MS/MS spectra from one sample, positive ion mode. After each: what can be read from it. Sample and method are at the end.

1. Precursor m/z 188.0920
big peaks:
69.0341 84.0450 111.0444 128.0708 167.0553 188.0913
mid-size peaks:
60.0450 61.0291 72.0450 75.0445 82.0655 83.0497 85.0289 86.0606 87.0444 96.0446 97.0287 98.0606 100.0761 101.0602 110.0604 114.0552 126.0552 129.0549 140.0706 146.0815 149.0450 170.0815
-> Composition C8H14NO4+; not identified further. Class: Organooxygen compounds. RT = 64 s.
Annotated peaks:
188.0913 = C8H14NO4+ precursor
170.0815 = C8H12NO3+ loss of H2O
146.0815 = C6H12NO3+ loss of C2H2O
140.0706 = C7H10NO2+ loss of CH4O2
129.0549 = C6H9O3+ loss of C2H5NO
128.0708 = C6H10NO2+ loss of C2H4O2
126.0552 = C6H8NO2+ loss of C2H6O2
114.0552 = C5H8NO2+ loss of C3H6O2
111.0444 = C6H7O2+ loss of C2H7NO2
110.0604 = C6H8NO+ loss of C2H6O3
101.0602 = C5H9O2+ loss of C3H5NO2
100.0761 = C5H10NO+ loss of C3H4O3
98.0606 = C5H8NO+ loss of C3H6O3
97.0287 = C5H5O2+ loss of C3H9NO2
96.0446 = C5H6NO+ loss of C3H8O3
87.0444 = C4H7O2+
86.0606 = C4H8NO+
85.0289 = C4H5O2+
84.0450 = C4H6NO+
83.0497 = C5H7O+
82.0655 = C5H8N+
75.0445 = C3H7O2+
72.0450 = C3H6NO+
69.0341 = C4H5O+
61.0291 = C2H5O2+
60.0450 = C2H6NO+

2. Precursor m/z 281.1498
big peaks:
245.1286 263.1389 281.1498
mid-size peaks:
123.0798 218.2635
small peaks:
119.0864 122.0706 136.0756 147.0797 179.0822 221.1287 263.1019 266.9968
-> Composition C14H21N2O4+; not identified further. RT = 65 s.
Annotated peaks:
281.1498 = C14H21N2O4+ precursor
263.1389 = C14H19N2O3+ loss of H2O
245.1286 = C14H17N2O2+ loss of 2 H2O
221.1287 = C12H17N2O2+ loss of C2H4O2
119.0864 = C9H11+

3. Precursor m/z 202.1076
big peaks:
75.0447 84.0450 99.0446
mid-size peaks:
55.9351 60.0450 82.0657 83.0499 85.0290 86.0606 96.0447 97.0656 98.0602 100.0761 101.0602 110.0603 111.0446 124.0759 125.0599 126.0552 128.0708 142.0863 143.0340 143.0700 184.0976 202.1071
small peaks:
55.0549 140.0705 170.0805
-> Composition C9H16NO4+; not identified further. RT = 66 s.
Annotated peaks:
202.1071 = C9H16NO4+ precursor
184.0976 = C9H14NO3+ loss of H2O
143.0700 = C7H11O3+ loss of C2H5NO
143.0340 = C6H7O4+ loss of C3H9N
142.0863 = C7H12NO2+ loss of C2H4O2
140.0705 = C7H10NO2+ loss of C2H6O2
128.0708 = C6H10NO2+ loss of C3H6O2
126.0552 = C6H8NO2+ loss of C3H8O2
125.0599 = C7H9O2+ loss of C2H7NO2
124.0759 = C7H10NO+ loss of C2H6O3
111.0446 = C6H7O2+ loss of C3H9NO2
110.0603 = C6H8NO+ loss of C3H8O3
101.0602 = C5H9O2+
100.0761 = C5H10NO+
99.0446 = C5H7O2+
98.0602 = C5H8NO+
97.0656 = C6H9O+
96.0447 = C5H6NO+
86.0606 = C4H8NO+
85.0290 = C4H5O2+
84.0450 = C4H6NO+
83.0499 = C5H7O+
82.0657 = C5H8N+
75.0447 = C3H7O2+
60.0450 = C2H6NO+
55.0549 = C4H7+

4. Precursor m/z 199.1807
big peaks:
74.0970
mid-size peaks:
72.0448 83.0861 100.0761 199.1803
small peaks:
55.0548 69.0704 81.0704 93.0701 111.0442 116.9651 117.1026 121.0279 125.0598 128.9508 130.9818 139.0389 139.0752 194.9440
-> C11H23N2O+; most likely C11H22N2O as [M+H]+. No structure assigned. Class: Organic carbonic acids and derivatives. RT = 67 s.
Structure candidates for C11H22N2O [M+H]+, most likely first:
3-cyclohexyl-1,1-diethylurea, CCN(CC)C(=O)NC1CCCCC1 (20%)
other (80%)
Annotated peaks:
199.1803 = C11H23N2O+ precursor
100.0761 = C5H10NO+ loss of C6H13N
83.0861 = C6H11+
74.0970 = C4H12N+
72.0448 = C3H6NO+
55.0548 = C4H7+

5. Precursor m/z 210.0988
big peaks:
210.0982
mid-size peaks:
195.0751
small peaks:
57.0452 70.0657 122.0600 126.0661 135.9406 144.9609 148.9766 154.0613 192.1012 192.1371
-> C8H12N5O2+; most likely C8H11N5O2 as [M+H]+. No structure assigned. Class: Imidazopyrimidines. RT = 67 s.
Structure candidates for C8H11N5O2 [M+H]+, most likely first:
8-hydroxy-6-imino-1,3,9-trimethylpurin-2-one, Cn1c(=N)c2nc(O)n(C)c2n(C)c1=O (8%)
2-amino-6-methoxy-7,9-dimethylpurin-8-one, COc1nc(N)nc2c1n(C)c(=O)n2C (6%)
8-Aminocaffeine, Cn1c(=O)c2c(nc(N)n2C)n(C)c1=O (4%)
Cn1c(=O)c2c(nc(O)n2C)n(C)c1=N (in silico) (3%)
other (79%)
Annotated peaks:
210.0982 = C8H12N5O2+ precursor
195.0751 = C7H9N5O2+•
154.0613 = C6H8N3O2+ loss of C2H4N2
126.0661 = C5H8N3O+ loss of C3H4N2O
70.0657 = C4H8N+
57.0452 = C2H5N2+

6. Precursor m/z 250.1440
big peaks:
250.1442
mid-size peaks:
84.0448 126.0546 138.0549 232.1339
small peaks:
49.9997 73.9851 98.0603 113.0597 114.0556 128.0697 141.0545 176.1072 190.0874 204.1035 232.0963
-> Composition C14H20NO3+; not identified further. RT = 67 s.
Annotated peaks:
250.1442 = C14H20NO3+ precursor
232.1339 = C14H18NO2+ loss of H2O
204.1035 = C12H14NO2+ loss of C2H6O
190.0874 = C11H12NO2+ loss of C3H8O
176.1072 = C11H14NO+ loss of C3H6O2
141.0545 = C7H9O3+
138.0549 = C7H8NO2+
126.0546 = C6H8NO2+
114.0556 = C5H8NO2+
113.0597 = C6H9O2+
98.0603 = C5H8NO+
84.0448 = C4H6NO+

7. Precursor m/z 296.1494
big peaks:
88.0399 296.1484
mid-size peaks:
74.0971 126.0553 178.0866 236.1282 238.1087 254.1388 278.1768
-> Composition C15H22NO5+; not identified further. RT = 68 s.
Annotated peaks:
296.1484 = C15H22NO5+ precursor
254.1388 = C13H20NO4+ loss of C2H2O
238.1087 = C12H16NO4+ loss of C3H6O
236.1282 = C13H18NO3+ loss of C2H4O2
178.0866 = C10H12NO2+
126.0553 = C6H8NO2+
88.0399 = C3H6NO2+
74.0971 = C4H12N+

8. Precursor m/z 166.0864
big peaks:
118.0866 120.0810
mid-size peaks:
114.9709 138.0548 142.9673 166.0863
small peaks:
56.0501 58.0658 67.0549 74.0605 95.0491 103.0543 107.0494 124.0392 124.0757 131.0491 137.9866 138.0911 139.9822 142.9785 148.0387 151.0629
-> Composition C9H12NO2+; not identified further. RT = 69 s.
Annotated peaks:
166.0863 = C9H12NO2+ precursor
138.0911 = C8H12NO+ loss of CO
138.0548 = C7H8NO2+ loss of C2H4
124.0757 = C7H10NO+ loss of C2H2O
120.0810 = C8H10N+ loss of CH2O2
74.0605 = C3H8NO+ loss of C6H4O
56.0501 = C3H6N+

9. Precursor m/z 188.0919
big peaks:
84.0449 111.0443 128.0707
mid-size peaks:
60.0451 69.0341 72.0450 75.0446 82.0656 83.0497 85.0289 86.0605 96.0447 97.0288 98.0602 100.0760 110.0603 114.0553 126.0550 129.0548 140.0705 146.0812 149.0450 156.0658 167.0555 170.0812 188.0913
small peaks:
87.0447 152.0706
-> Composition C8H14NO4+; not identified further. Class: Organooxygen compounds. RT = 69 s.
Annotated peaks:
188.0913 = C8H14NO4+ precursor
170.0812 = C8H12NO3+ loss of H2O
156.0658 = C7H10NO3+ loss of CH4O
146.0812 = C6H12NO3+ loss of C2H2O
140.0705 = C7H10NO2+ loss of CH4O2
129.0548 = C6H9O3+ loss of C2H5NO
128.0707 = C6H10NO2+ loss of C2H4O2
126.0550 = C6H8NO2+ loss of C2H6O2
114.0553 = C5H8NO2+ loss of C3H6O2
111.0443 = C6H7O2+ loss of C2H7NO2
110.0603 = C6H8NO+ loss of C2H6O3
100.0760 = C5H10NO+ loss of C3H4O3
98.0602 = C5H8NO+ loss of C3H6O3
97.0288 = C5H5O2+ loss of C3H9NO2
96.0447 = C5H6NO+ loss of C3H8O3
86.0605 = C4H8NO+
85.0289 = C4H5O2+
84.0449 = C4H6NO+
83.0497 = C5H7O+
82.0656 = C5H8N+
75.0446 = C3H7O2+
72.0450 = C3H6NO+
69.0341 = C4H5O+
60.0451 = C2H6NO+

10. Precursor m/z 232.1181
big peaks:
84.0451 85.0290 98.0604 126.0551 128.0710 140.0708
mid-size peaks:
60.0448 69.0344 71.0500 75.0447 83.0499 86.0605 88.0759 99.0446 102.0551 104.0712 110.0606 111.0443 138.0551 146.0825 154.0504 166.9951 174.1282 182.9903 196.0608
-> Composition C10H18NO5+; not identified further. RT = 70 s.
Annotated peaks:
154.0504 = C7H8NO3+ loss of C3H10O2
146.0825 = C6H12NO3+ loss of C4H6O2
140.0708 = C7H10NO2+ loss of C3H8O3
138.0551 = C7H8NO2+ loss of C3H10O3
128.0710 = C6H10NO2+
126.0551 = C6H8NO2+
111.0443 = C6H7O2+
110.0606 = C6H8NO+
104.0712 = C4H10NO2+
102.0551 = C4H8NO2+
99.0446 = C5H7O2+
98.0604 = C5H8NO+
88.0759 = C4H10NO+
86.0605 = C4H8NO+
85.0290 = C4H5O2+
84.0451 = C4H6NO+
83.0499 = C5H7O+
75.0447 = C3H7O2+
71.0500 = C4H7O+
69.0344 = C4H5O+
60.0448 = C2H6NO+

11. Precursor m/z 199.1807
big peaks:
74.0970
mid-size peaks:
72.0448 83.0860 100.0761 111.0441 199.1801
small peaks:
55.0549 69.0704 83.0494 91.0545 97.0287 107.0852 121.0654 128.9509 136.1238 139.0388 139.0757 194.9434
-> C11H23N2O+; most likely C11H22N2O as [M+H]+. No structure assigned. Class: Organic carbonic acids and derivatives. RT = 72 s.
Structure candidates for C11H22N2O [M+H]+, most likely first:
3-cyclohexyl-1,1-diethylurea, CCN(CC)C(=O)NC1CCCCC1 (20%)
other (80%)
Annotated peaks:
199.1801 = C11H23N2O+ precursor
100.0761 = C5H10NO+ loss of C6H13N
83.0860 = C6H11+
74.0970 = C4H12N+
72.0448 = C3H6NO+

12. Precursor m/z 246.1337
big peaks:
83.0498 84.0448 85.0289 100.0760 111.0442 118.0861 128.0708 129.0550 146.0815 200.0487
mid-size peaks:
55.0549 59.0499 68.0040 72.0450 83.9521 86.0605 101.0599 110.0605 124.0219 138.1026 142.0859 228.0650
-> Composition C11H20NO5+; not identified further. RT = 73 s.
Annotated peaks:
146.0815 = C6H12NO3+
142.0859 = C7H12NO2+
129.0550 = C6H9O3+
128.0708 = C6H10NO2+
118.0861 = C5H12NO2+
111.0442 = C6H7O2+
110.0605 = C6H8NO+
101.0599 = C5H9O2+
100.0760 = C5H10NO+
86.0605 = C4H8NO+
85.0289 = C4H5O2+
84.0448 = C4H6NO+
83.0498 = C5H7O+
72.0450 = C3H6NO+
59.0499 = C3H7O+
55.0549 = C4H7+

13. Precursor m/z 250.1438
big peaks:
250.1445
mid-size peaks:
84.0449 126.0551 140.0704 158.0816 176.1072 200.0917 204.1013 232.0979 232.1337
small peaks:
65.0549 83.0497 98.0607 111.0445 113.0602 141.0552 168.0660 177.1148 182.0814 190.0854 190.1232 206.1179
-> Composition C14H20NO3+; not identified further. RT = 74 s.
Annotated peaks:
250.1445 = C14H20NO3+ precursor
232.1337 = C14H18NO2+ loss of H2O
206.1179 = C12H16NO2+ loss of C2H4O
190.1232 = C12H16NO+ loss of C2H4O2
182.0814 = C9H12NO3+ loss of C5H8
176.1072 = C11H14NO+ loss of C3H6O2
168.0660 = C8H10NO3+ loss of C6H10
158.0816 = C7H12NO3+ loss of C7H8
141.0552 = C7H9O3+
140.0704 = C7H10NO2+
126.0551 = C6H8NO2+
113.0602 = C6H9O2+
111.0445 = C6H7O2+
98.0607 = C5H8NO+
84.0449 = C4H6NO+
83.0497 = C5H7O+

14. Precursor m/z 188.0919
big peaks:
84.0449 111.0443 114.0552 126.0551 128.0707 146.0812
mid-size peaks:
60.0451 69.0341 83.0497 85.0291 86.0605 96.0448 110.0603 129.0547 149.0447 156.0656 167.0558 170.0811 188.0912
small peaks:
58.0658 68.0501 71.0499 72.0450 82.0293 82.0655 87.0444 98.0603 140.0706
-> Composition C8H14NO4+; not identified further. Class: Organooxygen compounds. RT = 74 s.
Annotated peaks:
188.0912 = C8H14NO4+ precursor
170.0811 = C8H12NO3+ loss of H2O
156.0656 = C7H10NO3+ loss of CH4O
146.0812 = C6H12NO3+ loss of C2H2O
140.0706 = C7H10NO2+ loss of CH4O2
129.0547 = C6H9O3+ loss of C2H5NO
128.0707 = C6H10NO2+ loss of C2H4O2
126.0551 = C6H8NO2+ loss of C2H6O2
114.0552 = C5H8NO2+ loss of C3H6O2
111.0443 = C6H7O2+ loss of C2H7NO2
110.0603 = C6H8NO+ loss of C2H6O3
98.0603 = C5H8NO+ loss of C3H6O3
96.0448 = C5H6NO+ loss of C3H8O3
86.0605 = C4H8NO+
85.0291 = C4H5O2+
84.0449 = C4H6NO+
83.0497 = C5H7O+
82.0655 = C5H8N+
82.0293 = C4H4NO+
72.0450 = C3H6NO+
69.0341 = C4H5O+
68.0501 = C4H6N+
60.0451 = C2H6NO+

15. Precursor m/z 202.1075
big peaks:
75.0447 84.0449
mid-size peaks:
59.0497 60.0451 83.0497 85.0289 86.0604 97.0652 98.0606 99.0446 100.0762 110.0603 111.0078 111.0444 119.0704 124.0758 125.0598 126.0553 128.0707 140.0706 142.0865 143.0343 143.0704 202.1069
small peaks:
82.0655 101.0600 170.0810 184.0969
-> Composition C9H16NO4+; not identified further. RT = 77 s.
Annotated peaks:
202.1069 = C9H16NO4+ precursor
184.0969 = C9H14NO3+ loss of H2O
170.0810 = C8H12NO3+ loss of CH4O
143.0704 = C7H11O3+ loss of C2H5NO
143.0343 = C6H7O4+ loss of C3H9N
142.0865 = C7H12NO2+ loss of C2H4O2
140.0706 = C7H10NO2+ loss of C2H6O2
128.0707 = C6H10NO2+ loss of C3H6O2
126.0553 = C6H8NO2+ loss of C3H8O2
125.0598 = C7H9O2+ loss of C2H7NO2
124.0758 = C7H10NO+ loss of C2H6O3
119.0704 = C5H11O3+ loss of C4H5NO
111.0444 = C6H7O2+ loss of C3H9NO2
111.0078 = C5H3O3+ loss of C4H13NO
110.0603 = C6H8NO+ loss of C3H8O3
101.0600 = C5H9O2+
100.0762 = C5H10NO+
99.0446 = C5H7O2+
98.0606 = C5H8NO+
97.0652 = C6H9O+
86.0604 = C4H8NO+
85.0289 = C4H5O2+
84.0449 = C4H6NO+
83.0497 = C5H7O+
82.0655 = C5H8N+
75.0447 = C3H7O2+
60.0451 = C2H6NO+
59.0497 = C3H7O+

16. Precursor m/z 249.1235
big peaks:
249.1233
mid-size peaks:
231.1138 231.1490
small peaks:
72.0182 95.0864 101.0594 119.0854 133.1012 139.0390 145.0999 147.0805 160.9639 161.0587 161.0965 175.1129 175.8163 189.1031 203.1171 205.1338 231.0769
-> Composition C13H17N2O3+; not identified further. RT = 78 s.
Annotated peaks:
249.1233 = C13H17N2O3+ precursor
231.1138 = C13H15N2O2+ loss of H2O
205.1338 = C12H17N2O+ loss of CO2
189.1031 = C11H13N2O+ loss of C2H4O2
175.1129 = C12H15O+ loss of CH2N2O2
161.0965 = C11H13O+ loss of C2H4N2O2
147.0805 = C10H11O+
139.0390 = C7H7O3+
133.1012 = C10H13+
119.0854 = C9H11+
101.0594 = C5H9O2+
95.0864 = C7H11+

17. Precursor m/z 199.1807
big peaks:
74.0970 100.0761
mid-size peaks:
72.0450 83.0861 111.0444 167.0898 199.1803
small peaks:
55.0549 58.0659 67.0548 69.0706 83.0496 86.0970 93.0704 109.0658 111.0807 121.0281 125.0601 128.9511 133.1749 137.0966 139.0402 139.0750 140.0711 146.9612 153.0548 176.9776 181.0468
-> C11H23N2O+; most likely C11H22N2O as [M+H]+. No structure assigned. Class: Organic carbonic acids and derivatives. RT = 78 s.
Structure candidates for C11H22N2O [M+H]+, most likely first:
3-cyclohexyl-1,1-diethylurea, CCN(CC)C(=O)NC1CCCCC1 (20%)
other (80%)
Annotated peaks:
199.1803 = C11H23N2O+ precursor
100.0761 = C5H10NO+ loss of C6H13N
93.0704 = C7H9+
83.0861 = C6H11+
74.0970 = C4H12N+
72.0450 = C3H6NO+
69.0706 = C5H9+
55.0549 = C4H7+

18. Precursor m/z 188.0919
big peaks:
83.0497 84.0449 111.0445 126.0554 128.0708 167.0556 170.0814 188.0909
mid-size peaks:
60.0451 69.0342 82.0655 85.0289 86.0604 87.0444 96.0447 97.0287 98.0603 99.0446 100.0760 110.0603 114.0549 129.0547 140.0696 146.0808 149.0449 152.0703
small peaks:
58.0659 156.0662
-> Composition C8H14NO4+; not identified further. Class: Organooxygen compounds. RT = 80 s.
Annotated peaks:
188.0909 = C8H14NO4+ precursor
170.0814 = C8H12NO3+ loss of H2O
156.0662 = C7H10NO3+ loss of CH4O
152.0703 = C8H10NO2+ loss of 2 H2O
146.0808 = C6H12NO3+ loss of C2H2O
129.0547 = C6H9O3+ loss of C2H5NO
128.0708 = C6H10NO2+ loss of C2H4O2
126.0554 = C6H8NO2+ loss of C2H6O2
114.0549 = C5H8NO2+ loss of C3H6O2
111.0445 = C6H7O2+ loss of C2H7NO2
110.0603 = C6H8NO+ loss of C2H6O3
100.0760 = C5H10NO+ loss of C3H4O3
99.0446 = C5H7O2+ loss of C3H7NO2
98.0603 = C5H8NO+ loss of C3H6O3
97.0287 = C5H5O2+ loss of C3H9NO2
96.0447 = C5H6NO+ loss of C3H8O3
87.0444 = C4H7O2+
86.0604 = C4H8NO+
85.0289 = C4H5O2+
84.0449 = C4H6NO+
83.0497 = C5H7O+
82.0655 = C5H8N+
69.0342 = C4H5O+
60.0451 = C2H6NO+
58.0659 = C3H8N+

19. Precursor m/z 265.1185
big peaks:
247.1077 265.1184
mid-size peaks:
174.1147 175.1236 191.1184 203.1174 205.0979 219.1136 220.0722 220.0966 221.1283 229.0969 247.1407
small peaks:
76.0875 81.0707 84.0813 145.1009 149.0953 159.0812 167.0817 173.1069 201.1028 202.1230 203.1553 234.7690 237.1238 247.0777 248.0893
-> Composition C13H17N2O4+; not identified further. RT = 82 s.
Annotated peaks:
265.1184 = C13H17N2O4+ precursor
247.1077 = C13H15N2O3+ loss of H2O
237.1238 = C12H17N2O3+ loss of CO
229.0969 = C13H13N2O2+ loss of 2 H2O
221.1283 = C12H17N2O2+ loss of CO2
220.0966 = C12H14NO3+ loss of CH3NO
219.1136 = C12H15N2O2+ loss of CH2O2
205.0979 = C11H13N2O2+ loss of C2H4O2
201.1028 = C12H13N2O+ loss of CH2O2 + H2O
191.1184 = C11H15N2O+ loss of C2H2O3
175.1236 = C11H15N2+ loss of C2H2O4
174.1147 = C11H14N2+•
173.1069 = C11H13N2+ loss of C2H4O4
167.0817 = C8H11N2O2+ loss of C5H6O2
159.0812 = C11H11O+
145.1009 = C11H13+
84.0813 = C5H10N+
81.0707 = C6H9+

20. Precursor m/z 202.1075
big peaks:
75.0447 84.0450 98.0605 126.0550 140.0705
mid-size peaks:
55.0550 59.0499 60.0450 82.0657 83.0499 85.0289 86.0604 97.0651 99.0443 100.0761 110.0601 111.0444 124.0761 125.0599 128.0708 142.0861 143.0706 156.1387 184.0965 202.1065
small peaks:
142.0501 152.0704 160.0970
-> Composition C9H16NO4+; not identified further. RT = 83 s.
Annotated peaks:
202.1065 = C9H16NO4+ precursor
184.0965 = C9H14NO3+ loss of H2O
160.0970 = C7H14NO3+ loss of C2H2O
152.0704 = C8H10NO2+ loss of CH6O2
143.0706 = C7H11O3+ loss of C2H5NO
142.0861 = C7H12NO2+ loss of C2H4O2
142.0501 = C6H8NO3+ loss of C3H8O
140.0705 = C7H10NO2+ loss of C2H6O2
128.0708 = C6H10NO2+ loss of C3H6O2
126.0550 = C6H8NO2+ loss of C3H8O2
125.0599 = C7H9O2+ loss of C2H7NO2
124.0761 = C7H10NO+ loss of C2H6O3
111.0444 = C6H7O2+ loss of C3H9NO2
110.0601 = C6H8NO+ loss of C3H8O3
100.0761 = C5H10NO+
99.0443 = C5H7O2+
98.0605 = C5H8NO+
97.0651 = C6H9O+
86.0604 = C4H8NO+
85.0289 = C4H5O2+
84.0450 = C4H6NO+
83.0499 = C5H7O+
82.0657 = C5H8N+
75.0447 = C3H7O2+
60.0450 = C2H6NO+
59.0499 = C3H7O+
55.0550 = C4H7+

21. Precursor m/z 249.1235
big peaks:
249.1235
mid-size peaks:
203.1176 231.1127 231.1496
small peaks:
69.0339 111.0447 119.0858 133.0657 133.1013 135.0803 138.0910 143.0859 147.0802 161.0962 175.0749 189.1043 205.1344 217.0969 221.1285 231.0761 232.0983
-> Composition C13H17N2O3+; not identified further. RT = 83 s.
Annotated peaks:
249.1235 = C13H17N2O3+ precursor
232.0983 = C13H14NO3+ loss of NH3
231.1127 = C13H15N2O2+ loss of H2O
221.1285 = C12H17N2O2+ loss of CO
217.0969 = C12H13N2O2+ loss of CH4O
205.1344 = C12H17N2O+ loss of CO2
203.1176 = C12H15N2O+ loss of CH2O2
175.0749 = C11H11O2+ loss of C2H6N2O
161.0962 = C11H13O+ loss of C2H4N2O2
147.0802 = C10H11O+
143.0859 = C11H11+
138.0910 = C8H12NO+
135.0803 = C9H11O+
133.1013 = C10H13+
133.0657 = C9H9O+
119.0858 = C9H11+
111.0447 = C6H7O2+
69.0339 = C4H5O+

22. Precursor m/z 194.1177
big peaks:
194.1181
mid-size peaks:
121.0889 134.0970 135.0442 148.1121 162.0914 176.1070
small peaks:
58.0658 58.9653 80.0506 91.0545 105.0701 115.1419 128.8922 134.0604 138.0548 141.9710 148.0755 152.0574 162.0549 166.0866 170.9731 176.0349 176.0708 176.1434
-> Composition C11H16NO2+; not identified further. RT = 84 s.
Annotated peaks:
194.1181 = C11H16NO2+ precursor
176.1070 = C11H14NO+ loss of H2O
166.0866 = C9H12NO2+ loss of C2H4
162.0914 = C10H12NO+ loss of CH4O
148.1121 = C10H14N+ loss of CH2O2
148.0755 = C9H10NO+ loss of C2H6O
138.0548 = C7H8NO2+ loss of C4H8
135.0442 = C8H7O2+ loss of C3H9N
134.0970 = C9H12N+ loss of C2H4O2
134.0604 = C8H8NO+ loss of C3H8O
121.0889 = C8H11N+•
105.0701 = C8H9+ loss of C3H7NO2
91.0545 = C7H7+
80.0506 = C5H6N+
58.0658 = C3H8N+

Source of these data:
Source given for the study: environmental samples
Instrument: Q Exactive HF
Preparation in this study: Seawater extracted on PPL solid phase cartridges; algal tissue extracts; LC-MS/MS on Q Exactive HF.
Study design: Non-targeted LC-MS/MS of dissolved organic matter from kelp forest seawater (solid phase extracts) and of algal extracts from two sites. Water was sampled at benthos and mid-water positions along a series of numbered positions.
Sample: extract: PPL solid phase extraction; setting: kelp forest site 1; water position: Mid_water; material: seawater dissolved organic matter
Data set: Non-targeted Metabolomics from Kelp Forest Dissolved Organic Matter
